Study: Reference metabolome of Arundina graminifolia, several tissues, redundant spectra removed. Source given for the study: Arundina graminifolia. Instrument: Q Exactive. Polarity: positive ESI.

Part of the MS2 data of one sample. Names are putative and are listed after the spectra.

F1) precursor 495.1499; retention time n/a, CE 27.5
53.040 ... 47 C4H5+
69.900 ... 34
71.050 ... 25
81.034 ... 224 C5H5O+
85.029 ... 23
91.055 ... 721 C7H7+
97.029 ... 87 C5H5O2+
99.045 ... 58 C5H7O2+
109.029 ... 353 C6H5O2+
115.055 ... 34
117.071 ... 44 C9H9+
127.039 ... 999 C6H7O3+
133.065 ... 46 C9H9O+
143.049 ... 23
161.060 ... 380 C10H9O2+
169.050 ... 179 C8H9O4+
171.044 ... 65 C11H7O2+
179.070 ... 126 C10H11O3+
189.055 ... 23
229.071 ... 28
287.090 ... 21
F2) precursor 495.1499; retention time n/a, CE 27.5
53.039 ... 34
81.034 ... 249 C5H5O+
85.029 ... 22
91.055 ... 703 C7H7+
97.029 ... 61 C5H5O2+
99.044 ... 52 C5H7O2+
109.029 ... 335 C6H5O2+
115.055 ... 43 C9H7+
117.070 ... 35
127.039 ... 999 C6H7O3+
133.065 ... 53 C9H9O+
161.060 ... 358 C10H9O2+
169.050 ... 170 C8H9O4+
171.044 ... 57 C11H7O2+
179.071 ... 135 C10H11O3+
229.071 ... 27
287.091 ... 22
F3) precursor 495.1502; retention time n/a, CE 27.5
53.039 ... 33
71.050 ... 21
81.034 ... 232 C5H5O+
85.029 ... 26
91.055 ... 723 C7H7+
97.029 ... 71 C5H5O2+
99.045 ... 51 C5H7O2+
109.029 ... 328 C6H5O2+
115.054 ... 40 C9H7+
117.070 ... 39
127.039 ... 999 C6H7O3+
133.065 ... 47 C9H9O+
143.049 ... 20
161.060 ... 361 C10H9O2+
169.050 ... 181 C8H9O4+
171.044 ... 49 C11H7O2+
179.070 ... 113 C10H11O3+
229.071 ... 29
F4) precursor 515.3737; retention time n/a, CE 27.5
53.039 ... 75 C4H5+
55.055 ... 191 C4H7+
67.055 ... 631 C5H7+
69.071 ... 156 C5H9+
79.055 ... 582 C6H7+
81.071 ... 501 C6H9+
83.050 ... 73 C5H7O+
83.086 ... 75 C6H11+
91.055 ... 345 C7H7+
93.071 ... 687 C7H9+
95.050 ... 57 C6H7O+
95.086 ... 297 C7H11+
97.065 ... 85 C6H9O+
97.102 ... 85 C7H13+
105.070 ... 241 C8H9+
107.086 ... 406 C8H11+
109.102 ... 120 C8H13+
117.070 ... 127 C9H9+
119.086 ... 213 C9H11+
121.102 ... 210 C9H13+
123.117 ... 52 C9H15+
129.070 ... 52 C10H9+
131.086 ... 200 C10H11+
133.101 ... 136 C10H13+
135.117 ... 460 C10H15+
143.086 ... 60 C11H11+
145.101 ... 177 C11H13+
147.117 ... 92 C11H15+
159.117 ... 90 C12H15+
161.132 ... 68 C12H17+
171.117 ... 55 C13H15+
173.133 ... 87 C13H17+
181.122 ... 67 C11H17O2+
187.148 ... 64 C14H19+
423.325 ... 69
515.372 ... 999 precursor
F5) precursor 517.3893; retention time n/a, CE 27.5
55.055 ... 157 C4H7+
57.034 ... 72 C3H5O+
67.055 ... 305 C5H7+
69.071 ... 182 C5H9+
79.055 ... 242 C6H7+
81.071 ... 375 C6H9+
83.086 ... 103 C6H11+
91.055 ... 209 C7H7+
93.071 ... 323 C7H9+
95.086 ... 299 C7H11+
97.102 ... 66 C7H13+
105.070 ... 289 C8H9+
107.086 ... 224 C8H11+
109.102 ... 137 C8H13+
113.000 ... 80
117.070 ... 95 C9H9+
119.086 ... 302 C9H11+
121.102 ... 173 C9H13+
123.117 ... 62 C9H15+
131.086 ... 193 C10H11+
133.101 ... 220 C10H13+
135.117 ... 98 C10H15+
143.086 ... 85 C11H11+
145.101 ... 203 C11H13+
147.117 ... 146 C11H15+
149.133 ... 69 C11H17+
157.102 ... 68 C12H13+
159.117 ... 161 C12H15+
161.133 ... 77 C12H17+
171.117 ... 64 C13H15+
173.133 ... 112 C13H17+
405.301 ... 80 C25H41O4+
425.342 ... 156 C29H45O2+ (loss of C3H8O3)
443.353 ... 74 C29H47O3+ (loss of C3H6O2)
499.379 ... 234 C32H51O4+ (loss of H2O)
517.389 ... 999 precursor
F6) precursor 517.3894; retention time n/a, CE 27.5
55.055 ... 159 C4H7+
57.034 ... 51 C3H5O+
67.055 ... 325 C5H7+
69.071 ... 140 C5H9+
79.055 ... 257 C6H7+
81.071 ... 370 C6H9+
83.086 ... 99 C6H11+
91.055 ... 228 C7H7+
93.071 ... 316 C7H9+
95.086 ... 311 C7H11+
105.070 ... 260 C8H9+
107.086 ... 204 C8H11+
109.102 ... 129 C8H13+
117.070 ... 99 C9H9+
119.086 ... 225 C9H11+
121.102 ... 158 C9H13+
131.086 ... 173 C10H11+
133.101 ... 191 C10H13+
135.117 ... 101 C10H15+
143.086 ... 53 C11H11+
145.101 ... 171 C11H13+
147.117 ... 133 C11H15+
149.133 ... 66 C11H17+
157.101 ... 66 C12H13+
159.117 ... 118 C12H15+
161.133 ... 62 C12H17+
169.102 ... 42 C13H13+
171.117 ... 65 C13H15+
173.133 ... 98 C13H17+
175.148 ... 41 C13H19+
185.133 ... 51 C14H17+
187.148 ... 50 C14H19+
425.342 ... 162 C29H45O2+ (loss of C3H8O3)
443.353 ... 64 C29H47O3+ (loss of C3H6O2)
499.379 ... 201 C32H51O4+ (loss of H2O)
517.389 ... 999 precursor
F7) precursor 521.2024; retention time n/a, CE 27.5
85.029 ... 24
103.055 ... 539 C8H7+
131.049 ... 999 C9H7O+
137.060 ... 144 C8H9O2+
147.044 ... 21
163.076 ... 319 C10H11O2+
F8) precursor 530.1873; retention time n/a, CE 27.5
53.040 ... 44 C4H5+
69.034 ... 23
71.050 ... 28
81.034 ... 440 C5H5O+
85.029 ... 50 C4H5O2+
91.055 ... 40 C7H7+
97.029 ... 233 C5H5O2+
99.045 ... 57 C5H7O2+
103.039 ... 27
109.029 ... 999 C6H5O2+
127.039 ... 416 C6H7O3+
139.039 ... 59 C7H7O3+
145.050 ... 23
145.065 ... 31
169.050 ... 129 C8H9O4+
187.060 ... 33
229.071 ... 379 C10H13O6+
289.092 ... 38
F9) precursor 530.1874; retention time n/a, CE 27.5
53.039 ... 37
81.034 ... 242 C5H5O+
85.029 ... 52 C4H5O2+
97.029 ... 111 C5H5O2+
99.045 ... 47 C5H7O2+
109.029 ... 999 C6H5O2+
127.039 ... 487 C6H7O3+
139.039 ... 44 C7H7O3+
169.050 ... 215 C8H9O4+
187.060 ... 25
229.071 ... 119 C10H13O6+
289.092 ... 44 C12H17O8+
F10) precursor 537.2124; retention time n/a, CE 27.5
69.034 ... 100 C4H5O+
70.066 ... 74
81.034 ... 174 C5H5O+
84.081 ... 95
85.029 ... 121 C4H5O2+
91.055 ... 186 C7H7+
94.042 ... 69
97.029 ... 68 C5H5O2+
98.976 ... 98
103.055 ... 460 C8H7+
105.070 ... 103 C8H9+
107.050 ... 116 C7H7O+
109.029 ... 134 C6H5O2+
111.044 ... 68 C6H7O2+
119.049 ... 128 C8H7O+
122.037 ... 85
127.039 ... 601 C6H7O3+
131.049 ... 999 C9H7O+
137.060 ... 998 C8H9O2+
147.044 ... 124 C9H7O2+
151.039 ... 89 C8H7O3+
161.060 ... 248 C10H9O2+
163.076 ... 330 C10H11O2+
167.070 ... 92 C9H11O3+
175.039 ... 74 C10H7O3+
175.076 ... 166 C11H11O2+
177.054 ... 72 C10H9O3+
187.075 ... 108 C12H11O2+
207.065 ... 165 C11H11O4+
241.085 ... 67
307.096 ... 72
347.128 ... 115 C22H19O4+
365.138 ... 127 C22H21O5+
448.152 ... 242 C26H24O7+•
501.191 ... 75 C30H29O7+ (loss of 2 H2O)
537.216 ... 99 precursor
F11) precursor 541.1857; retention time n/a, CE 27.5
165.070 ... 20
183.081 ... 46 C13H11O+
197.060 ... 42 C13H9O2+
198.068 ... 155 C13H10O2+•
211.075 ... 93 C14H11O2+
212.083 ... 106 C14H12O2+•
213.054 ... 32
225.091 ... 68 C15H13O2+
226.062 ... 26
227.070 ... 29
228.078 ... 81
229.086 ... 38
239.070 ... 132 C15H11O3+
241.086 ... 265 C15H13O3+
243.102 ... 264 C15H15O3+
253.086 ... 42 C16H13O3+
257.081 ... 101 C15H13O4+
269.081 ... 38
270.089 ... 40
271.096 ... 999 C16H15O4+
272.104 ... 377 C16H16O4+•
523.176 ... 33
541.186 ... 434 precursor
F12) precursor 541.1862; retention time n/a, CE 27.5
141.070 ... 76 C11H9+
152.062 ... 23
153.070 ... 84 C12H9+
155.086 ... 22
169.065 ... 25
171.080 ... 52 C12H11O+
181.065 ... 39
182.073 ... 48
183.081 ... 29
198.068 ... 45
199.075 ... 165 C13H11O2+
209.059 ... 22
211.076 ... 25
212.084 ... 37
213.091 ... 290 C14H13O2+
225.091 ... 35
228.078 ... 25
241.086 ... 999 C15H13O3+
243.102 ... 148 C15H15O3+
271.097 ... 282 C16H15O4+
272.104 ... 51
495.178 ... 27
509.161 ... 28
513.191 ... 120 C31H29O7+ (loss of CO)
523.175 ... 38
541.183 ... 42 precursor
F13) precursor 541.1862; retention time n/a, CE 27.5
183.081 ... 32
197.060 ... 29
198.068 ... 57
211.076 ... 70 C14H11O2+
212.083 ... 82
213.055 ... 24
225.091 ... 65 C15H13O2+
228.078 ... 68
229.086 ... 27
239.071 ... 111 C15H11O3+
241.086 ... 85 C15H13O3+
243.102 ... 211 C15H15O3+
253.086 ... 26
257.081 ... 82 C15H13O4+
269.082 ... 20
270.088 ... 25
271.097 ... 999 C16H15O4+
272.104 ... 366 C16H16O4+•
509.160 ... 56 C31H25O7+ (loss of CH4O)
541.186 ... 49 precursor
F14) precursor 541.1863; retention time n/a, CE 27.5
70.014 ... 71
161.060 ... 178 C10H9O2+
177.091 ... 138 C11H13O2+
201.091 ... 89 C13H13O2+
271.098 ... 82 C16H15O4+
387.097 ... 82
405.112 ... 89
416.105 ... 69
417.105 ... 85
419.131 ... 88
420.135 ... 72
431.130 ... 150 C29H19O4+
432.142 ... 87
433.107 ... 75
445.151 ... 105
447.122 ... 174
448.131 ... 165 C29H20O5+•
449.138 ... 115 C29H21O5+ (loss of C3H8O3)
462.147 ... 75
463.156 ... 430 C30H23O5+ (loss of C2H6O3)
464.164 ... 90
473.138 ... 108
476.124 ... 92
477.172 ... 90 C31H25O5+ (loss of CH2O2 + H2O)
480.158 ... 77
481.165 ... 271 C30H25O6+ (loss of C2H4O2)
490.140 ... 116
491.149 ... 703 C31H23O6+ (loss of CH6O2)
492.159 ... 223 C31H24O6+•
495.181 ... 253 C31H27O6+ (loss of CH2O2)
505.165 ... 440 C32H25O6+ (loss of 2 H2O)
506.173 ... 277 C32H26O6+•
508.150 ... 133
509.159 ... 381 C31H25O7+ (loss of CH4O)
523.176 ... 999 C32H27O7+ (loss of H2O)
541.186 ... 781 precursor
F15) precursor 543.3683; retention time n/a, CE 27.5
53.039 ... 33
55.055 ... 134 C4H7+
57.034 ... 24
65.039 ... 33
67.055 ... 317 C5H7+
69.071 ... 101 C5H9+
71.049 ... 26
79.055 ... 424 C6H7+
81.071 ... 355 C6H9+
83.050 ... 38
83.086 ... 76 C6H11+
91.055 ... 200 C7H7+
93.070 ... 521 C7H9+
95.050 ... 78 C6H7O+
95.086 ... 391 C7H11+
97.065 ... 38
105.070 ... 143 C8H9+
107.050 ... 70 C7H7O+
107.086 ... 314 C8H11+
109.101 ... 62 C8H13+
117.070 ... 100 C9H9+
119.086 ... 152 C9H11+
121.065 ... 44 C8H9O+
121.101 ... 193 C9H13+
131.085 ... 44 C10H11+
133.101 ... 46 C10H13+
135.117 ... 445 C10H15+
145.101 ... 242 C11H13+
147.116 ... 28
149.133 ... 47 C11H17+
163.112 ... 493 C11H15O+
181.122 ... 144 C11H17O2+
209.117 ... 26
227.128 ... 999 C12H19O4+
261.221 ... 60 C18H29O+
543.368 ... 427 precursor
F16) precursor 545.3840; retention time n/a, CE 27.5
55.055 ... 226 C4H7+
57.034 ... 109 C3H5O+
67.055 ... 736 C5H7+
69.071 ... 171 C5H9+
79.055 ... 612 C6H7+
81.071 ... 999 C6H9+
83.086 ... 139 C6H11+
91.055 ... 542 C7H7+
93.071 ... 624 C7H9+
95.050 ... 123 C6H7O+
95.086 ... 575 C7H11+
105.070 ... 524 C8H9+
107.086 ... 350 C8H11+
109.102 ... 245 C8H13+
117.070 ... 165 C9H9+
119.086 ... 405 C9H11+
121.101 ... 398 C9H13+
123.117 ... 110 C9H15+
131.086 ... 308 C10H11+
133.101 ... 309 C10H13+
135.117 ... 228 C10H15+
145.101 ... 249 C11H13+
147.117 ... 312 C11H15+
149.096 ... 213 C10H13O+
149.133 ... 127 C11H17+
157.102 ... 127 C12H13+
159.117 ... 194 C12H15+
163.112 ... 127 C11H15O+
165.127 ... 111 C11H17O+
173.133 ... 146 C13H17+
289.216 ... 116 C19H29O2+
335.260 ... 130 C21H35O3+
363.254 ... 138 C22H35O4+
435.327 ... 177 C30H43O2+
527.373 ... 647 C33H51O5+ (loss of H2O)
545.384 ... 704 precursor
F17) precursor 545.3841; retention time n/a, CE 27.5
55.055 ... 353 C4H7+
67.055 ... 746 C5H7+
69.071 ... 205 C5H9+
79.055 ... 524 C6H7+
81.034 ... 280 C5H5O+
81.071 ... 627 C6H9+
83.086 ... 237 C6H11+
91.055 ... 407 C7H7+
93.070 ... 496 C7H9+
95.050 ... 173 C6H7O+
95.086 ... 505 C7H11+
97.102 ... 206 C7H13+
105.070 ... 360 C8H9+
107.086 ... 339 C8H11+
109.102 ... 257 C8H13+
117.070 ... 143 C9H9+
119.086 ... 339 C9H11+
121.102 ... 193 C9H13+
125.096 ... 170 C8H13O+
129.070 ... 125 C10H9+
131.086 ... 288 C10H11+
133.102 ... 203 C10H13+
135.117 ... 177 C10H15+
145.101 ... 236 C11H13+
147.117 ... 145 C11H15+
159.117 ... 182 C12H15+
173.133 ... 125 C13H17+
189.112 ... 128 C9H17O4+
227.128 ... 161 C12H19O4+
261.222 ... 163 C18H29O+
267.159 ... 222 C15H23O4+
301.253 ... 222 C21H33O+
335.257 ... 179
453.336 ... 199
527.374 ... 615 C33H51O5+ (loss of H2O)
545.384 ... 999 precursor
F18) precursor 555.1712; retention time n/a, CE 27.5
53.039 ... 36
57.034 ... 29
61.029 ... 33
69.034 ... 416 C4H5O+
71.050 ... 24
81.034 ... 237 C5H5O+
85.029 ... 605 C4H5O2+
91.055 ... 999 C7H7+
97.029 ... 228 C5H5O2+
99.045 ... 94 C5H7O2+
107.050 ... 20
109.029 ... 274 C6H5O2+
115.054 ... 59 C9H7+
117.070 ... 138 C9H9+
119.049 ... 27
127.039 ... 960 C6H7O3+
133.065 ... 40 C9H9O+
139.039 ... 20
143.049 ... 45 C10H7O+
145.050 ... 165 C6H9O4+
145.065 ... 160 C10H9O+
155.061 ... 24
161.060 ... 333 C10H9O2+
169.050 ... 69 C8H9O4+
171.044 ... 152 C11H7O2+
179.071 ... 354 C10H11O3+
187.060 ... 265 C8H11O5+
189.055 ... 135 C11H9O3+
205.070 ... 66
207.065 ... 67 C11H11O4+
221.081 ... 23
249.076 ... 26
305.102 ... 39
333.099 ... 25
393.120 ... 26

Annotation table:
F1 (495.1499): The ion is C23H27O12+.
F2 (495.1499): The ion is C23H27O12+. Likely class: Carboxylic acids and derivatives.
F3 (495.1502): The ion is C23H27O12+.
F4 (515.3737): The ion is C32H51O5+.
F5 (517.3893): The ion is C32H53O5+.
F6 (517.3894): The ion is C32H53O5+.
F7 (521.2024): The ion is C26H33O11+.
F8 (530.1873): The ion is C23H32NO13+.
F9 (530.1874): The ion is C23H32NO13+.
F10 (537.2124): Best ion formula, uncertain: C30H33O9+.
F11 (541.1857): The ion is C32H29O8+.
F12 (541.1862): Best ion formula, uncertain: C32H29O8+.
F13 (541.1862): The ion is C32H29O8+.
F14 (541.1863): Ion C32H29O8+, likely [M+H]+ of C32H28O8; structure open.
F15 (543.3683): The ion is C33H51O6+.
F16 (545.3840): The ion is C33H53O6+.
F17 (545.3841): The ion is C33H53O6+.
F18 (555.1712): The ion is C25H31O14+.
